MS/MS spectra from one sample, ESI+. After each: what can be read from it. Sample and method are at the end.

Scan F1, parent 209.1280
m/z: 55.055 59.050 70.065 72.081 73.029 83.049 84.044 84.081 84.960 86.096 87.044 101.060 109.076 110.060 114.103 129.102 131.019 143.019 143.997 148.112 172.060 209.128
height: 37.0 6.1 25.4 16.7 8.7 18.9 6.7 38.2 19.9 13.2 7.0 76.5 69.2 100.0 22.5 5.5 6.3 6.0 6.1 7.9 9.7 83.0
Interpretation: Composition C11H17N2O2+; not identified further. It comes off at 16 s.
Peaks:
m/z 209.128 C11H17N2O2+ (precursor)
m/z 148.112 C10H14N+ loss of CH3NO2
m/z 129.102 C6H13N2O+ loss of C5H4O
m/z 110.060 C6H8NO+ loss of C5H9NO
m/z 109.076 C6H9N2+
m/z 101.060 C5H9O2+
m/z 87.044 C4H7O2+
m/z 86.096 C5H12N+
m/z 84.081 C5H10N+
m/z 84.044 C4H6NO+
m/z 83.049 C5H7O+
m/z 73.029 C3H5O2+
m/z 72.081 C4H10N+
m/z 70.065 C4H8N+
m/z 59.050 C3H7O+
m/z 55.055 C4H7+

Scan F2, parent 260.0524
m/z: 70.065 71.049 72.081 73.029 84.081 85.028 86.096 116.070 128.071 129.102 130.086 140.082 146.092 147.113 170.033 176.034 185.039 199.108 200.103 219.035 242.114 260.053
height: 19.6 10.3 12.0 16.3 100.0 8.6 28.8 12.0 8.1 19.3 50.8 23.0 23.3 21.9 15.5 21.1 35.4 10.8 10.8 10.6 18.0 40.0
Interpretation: Ion C8H15KNO6+, likely [M+K]+ of C8H15NO6; structure open. Likely class: Organooxygen compounds. This ion alone may not settle the call. It comes off at 17 s.
Peaks:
m/z 260.053 C8H15KNO6+ (precursor)
m/z 130.086 C6H12NO2+
m/z 128.071 C6H10NO2+
m/z 116.070 C5H10NO2+
m/z 86.096 C5H12N+
m/z 85.028 C4H5O2+
m/z 84.081 C5H10N+
m/z 73.029 C3H5O2+
m/z 72.081 C4H10N+
m/z 71.049 C4H7O+
m/z 70.065 C4H8N+

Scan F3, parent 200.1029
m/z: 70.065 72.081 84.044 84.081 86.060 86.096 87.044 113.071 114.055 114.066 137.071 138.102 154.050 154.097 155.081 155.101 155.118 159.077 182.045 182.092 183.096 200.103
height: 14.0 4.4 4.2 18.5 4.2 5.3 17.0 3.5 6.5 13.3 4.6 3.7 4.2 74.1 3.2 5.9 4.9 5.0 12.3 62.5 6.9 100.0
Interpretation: Ion C8H14N3O3+, likely [M+H]+ of C8H13N3O3; structure open. It comes off at 22 s.
Peaks:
m/z 200.103 C8H14N3O3+ (precursor)
m/z 182.092 C8H12N3O2+ loss of H2O
m/z 159.077 C6H11N2O3+ loss of C2H3N
m/z 155.081 C7H11N2O2+ loss of CH3NO
m/z 154.097 C7H12N3O+ loss of CH2O2
m/z 154.050 C7H8NO3+ loss of CH6N2
m/z 138.102 C7H12N3+ loss of CH2O3
m/z 137.071 C7H9N2O+ loss of CH5NO2
m/z 114.066 C4H8N3O+ loss of C4H6O2
m/z 114.055 C5H8NO2+ loss of C3H6N2O
m/z 113.071 C5H9N2O+ loss of C3H5NO2
m/z 87.044 C4H7O2+
m/z 86.096 C5H12N+
m/z 86.060 C4H8NO+
m/z 84.081 C5H10N+
m/z 84.044 C4H6NO+
m/z 72.081 C4H10N+
m/z 70.065 C4H8N+

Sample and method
Organism: Mus musculus
MS platform: Q Exactive
Material: feces
Method: C18 UHPLC, Q Exactive, positive mode
Strain: C57BL/6N
Study: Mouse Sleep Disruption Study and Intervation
